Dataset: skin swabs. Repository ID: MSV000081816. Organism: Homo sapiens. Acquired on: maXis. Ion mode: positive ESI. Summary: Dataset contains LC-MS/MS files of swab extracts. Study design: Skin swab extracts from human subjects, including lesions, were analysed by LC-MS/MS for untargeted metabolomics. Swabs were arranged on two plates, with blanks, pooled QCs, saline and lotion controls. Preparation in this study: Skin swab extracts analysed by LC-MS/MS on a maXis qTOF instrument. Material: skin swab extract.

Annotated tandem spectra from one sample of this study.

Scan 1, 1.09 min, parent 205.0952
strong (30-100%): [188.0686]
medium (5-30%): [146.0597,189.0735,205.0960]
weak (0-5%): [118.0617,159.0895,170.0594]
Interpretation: Neutral formula C11H12N2O2 ([M+H]+); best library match Tryptophan, SMILES NC(Cc1c[nH]c2ccccc12)C(=O)O. Could also be O=C(O)CNCc1c[nH]c2ccccc12. Belongs to Indoles and derivatives.

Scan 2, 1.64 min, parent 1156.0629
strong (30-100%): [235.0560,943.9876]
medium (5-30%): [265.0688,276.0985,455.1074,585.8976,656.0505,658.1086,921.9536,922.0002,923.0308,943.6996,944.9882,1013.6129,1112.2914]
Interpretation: No confident match or formula.

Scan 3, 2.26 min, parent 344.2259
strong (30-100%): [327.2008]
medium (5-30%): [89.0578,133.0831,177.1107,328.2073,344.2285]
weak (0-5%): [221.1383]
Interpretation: Best structure, with high confidence: heptaethylene glycol, OCCOCCOCCOCCOCCOCCOCCO (C14H30O8, [M+NH4]+). Likely class: Organooxygen compounds. Confidence 0.97.
Chance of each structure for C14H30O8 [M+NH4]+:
heptaethylene glycol, OCCOCCOCCOCCOCCOCCOCCO (0.97)
other (0.03)

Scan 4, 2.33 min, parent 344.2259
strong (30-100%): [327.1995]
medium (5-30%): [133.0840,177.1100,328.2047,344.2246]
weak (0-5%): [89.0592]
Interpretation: Best structure, with high confidence: heptaethylene glycol, OCCOCCOCCOCCOCCOCCOCCO (C14H30O8, [M+NH4]+). Likely class: Organooxygen compounds. Confidence 0.95.
Chance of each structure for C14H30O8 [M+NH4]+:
heptaethylene glycol, OCCOCCOCCOCCOCCOCCOCCO (0.95)
other (0.05)

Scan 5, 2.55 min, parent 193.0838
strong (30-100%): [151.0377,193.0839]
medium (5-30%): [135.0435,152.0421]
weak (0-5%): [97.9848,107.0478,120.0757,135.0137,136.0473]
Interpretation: Ion formula C11H13O3+; adduct and structure open. Confidence 0.98.

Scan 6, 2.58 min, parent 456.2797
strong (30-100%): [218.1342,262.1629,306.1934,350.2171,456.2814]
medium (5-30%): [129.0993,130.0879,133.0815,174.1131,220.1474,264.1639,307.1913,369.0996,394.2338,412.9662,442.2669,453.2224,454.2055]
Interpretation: Ion formula C20H42NO10+; adduct and structure open. Another ion of the same compound would help confirm this. Confidence 0.90.

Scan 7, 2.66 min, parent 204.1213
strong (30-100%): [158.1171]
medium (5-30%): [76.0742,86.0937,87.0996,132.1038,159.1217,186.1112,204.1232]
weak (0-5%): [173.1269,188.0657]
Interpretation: Ion formula C9H18NO4+; adduct and structure open. Likely class: Carboxylic acids and derivatives. Confidence 0.92.

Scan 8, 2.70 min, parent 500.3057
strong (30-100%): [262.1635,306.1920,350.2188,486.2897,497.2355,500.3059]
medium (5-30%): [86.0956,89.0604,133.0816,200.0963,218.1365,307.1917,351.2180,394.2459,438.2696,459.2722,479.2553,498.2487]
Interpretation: Ion formula C22H46NO11+; adduct and structure open. Another ion of the same compound would help confirm this. Confidence 0.92.

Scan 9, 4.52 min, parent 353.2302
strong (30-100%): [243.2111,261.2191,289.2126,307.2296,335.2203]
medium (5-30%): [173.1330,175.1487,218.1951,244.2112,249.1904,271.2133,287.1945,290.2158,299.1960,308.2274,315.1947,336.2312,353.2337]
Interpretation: Ion C20H33O5+, likely [M+H]+ of C20H32O5; structure open. Confidence 0.92.

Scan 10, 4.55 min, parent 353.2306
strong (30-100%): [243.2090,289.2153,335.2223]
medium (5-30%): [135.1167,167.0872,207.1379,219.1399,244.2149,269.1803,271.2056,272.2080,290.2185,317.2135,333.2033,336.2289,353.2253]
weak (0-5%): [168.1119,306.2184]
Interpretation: Ion formula C20H33O5+; adduct and structure open. Confidence 0.91.

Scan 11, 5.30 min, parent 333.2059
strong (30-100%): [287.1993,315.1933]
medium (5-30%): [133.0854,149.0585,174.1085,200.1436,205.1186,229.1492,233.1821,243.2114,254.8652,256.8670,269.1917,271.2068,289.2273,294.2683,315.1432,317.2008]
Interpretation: Ion C20H29O4+, likely [M+H]+ of C20H28O4; structure open. Confidence 0.95.
Chance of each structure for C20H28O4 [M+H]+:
Marrubiin, CC1CC2OC(=O)C3(C)CCCC(C)(C23)C1(O)CCc1ccoc1 (0.17)
other (0.83)

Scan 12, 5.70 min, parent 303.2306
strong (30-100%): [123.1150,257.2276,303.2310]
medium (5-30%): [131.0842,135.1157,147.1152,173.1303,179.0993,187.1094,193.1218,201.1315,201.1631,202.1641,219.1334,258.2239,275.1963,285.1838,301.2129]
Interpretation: Ion formula C20H31O2+; adduct and structure open. Confidence 0.95.
Chance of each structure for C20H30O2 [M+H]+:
C=CC1(C)C=C2CCC3C(C)(C(=O)O)CCCC3(C)C2CC1 (0.25)
other (0.75)

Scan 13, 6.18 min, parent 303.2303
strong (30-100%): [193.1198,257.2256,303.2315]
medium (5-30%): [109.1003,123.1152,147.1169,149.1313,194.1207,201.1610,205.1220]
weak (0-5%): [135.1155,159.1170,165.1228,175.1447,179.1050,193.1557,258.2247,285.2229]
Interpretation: Ion formula C18H32NaO2+; adduct and structure open. Another ion of the same compound would help confirm this. Confidence 0.95.

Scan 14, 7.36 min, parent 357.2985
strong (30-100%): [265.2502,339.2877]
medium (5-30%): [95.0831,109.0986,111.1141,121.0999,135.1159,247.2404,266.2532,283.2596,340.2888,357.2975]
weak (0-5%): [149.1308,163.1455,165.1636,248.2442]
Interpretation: Tentative: MG 18:1 (C21H40O4, [M+H]+). Double-bond position and branching are not determined. (monoacylglycerol)

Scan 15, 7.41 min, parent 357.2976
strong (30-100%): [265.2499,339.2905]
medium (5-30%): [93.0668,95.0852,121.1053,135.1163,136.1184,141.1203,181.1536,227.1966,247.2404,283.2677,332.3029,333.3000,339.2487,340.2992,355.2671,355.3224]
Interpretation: Ion C21H41O4+, likely [M+H]+ of C21H40O4; structure open. Likely class: Glycerolipids. Confidence 0.93.

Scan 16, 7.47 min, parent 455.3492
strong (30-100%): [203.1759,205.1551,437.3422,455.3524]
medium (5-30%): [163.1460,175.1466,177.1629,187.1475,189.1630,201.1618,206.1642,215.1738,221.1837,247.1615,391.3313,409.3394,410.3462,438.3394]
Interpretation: Ion formula C30H47O3+; adduct and structure open. Confidence 0.94.

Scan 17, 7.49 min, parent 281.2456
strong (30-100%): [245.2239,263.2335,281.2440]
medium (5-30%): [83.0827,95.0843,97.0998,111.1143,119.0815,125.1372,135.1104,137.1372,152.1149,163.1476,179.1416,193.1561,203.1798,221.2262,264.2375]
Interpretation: Ion formula C18H33O2+; adduct and structure open. Likely class: Fatty Acyls. Confidence 1.00.

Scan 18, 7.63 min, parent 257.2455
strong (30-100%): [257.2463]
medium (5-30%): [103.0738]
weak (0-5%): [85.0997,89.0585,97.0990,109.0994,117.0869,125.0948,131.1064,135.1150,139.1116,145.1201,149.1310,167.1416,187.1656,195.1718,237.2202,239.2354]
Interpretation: Ion formula C16H33O2+; adduct and structure open. Confidence 0.95.
Chance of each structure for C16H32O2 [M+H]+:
Methyl pentadecanoate, CCCCCCCCCCCCCCC(=O)OC (0.46)
other (0.54)

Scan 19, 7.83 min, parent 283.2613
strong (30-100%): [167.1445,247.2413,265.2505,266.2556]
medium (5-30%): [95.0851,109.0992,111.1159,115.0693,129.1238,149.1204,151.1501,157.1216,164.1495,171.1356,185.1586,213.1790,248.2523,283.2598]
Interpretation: Ion formula C18H35O2+; adduct and structure open. Confidence 0.95.

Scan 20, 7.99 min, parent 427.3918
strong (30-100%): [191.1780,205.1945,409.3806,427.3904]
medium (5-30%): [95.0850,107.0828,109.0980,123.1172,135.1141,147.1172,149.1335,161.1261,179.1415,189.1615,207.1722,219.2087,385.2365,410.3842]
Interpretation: Ion formula C30H51O+; adduct and structure open. Likely class: Prenol lipids. Confidence 1.00.
Chance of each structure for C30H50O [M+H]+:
cycloartenol, CC(C)=CCCC(C)C1CCC2(C)C3CCC4C(C)(C)C(O)CCC45CC35CCC12C (0.07)
lanosterol, CC(C)=CCCC(C)C1CCC2(C)C3=C(CCC12C)C1(C)CCC(O)C(C)(C)C1CC3 (0.03)
other (0.90)

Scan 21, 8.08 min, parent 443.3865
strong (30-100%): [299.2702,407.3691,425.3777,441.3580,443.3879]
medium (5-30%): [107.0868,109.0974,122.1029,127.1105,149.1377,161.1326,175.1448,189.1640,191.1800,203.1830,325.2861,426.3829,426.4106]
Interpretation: Ion formula C30H51O2+; adduct and structure open. Confidence 0.98.
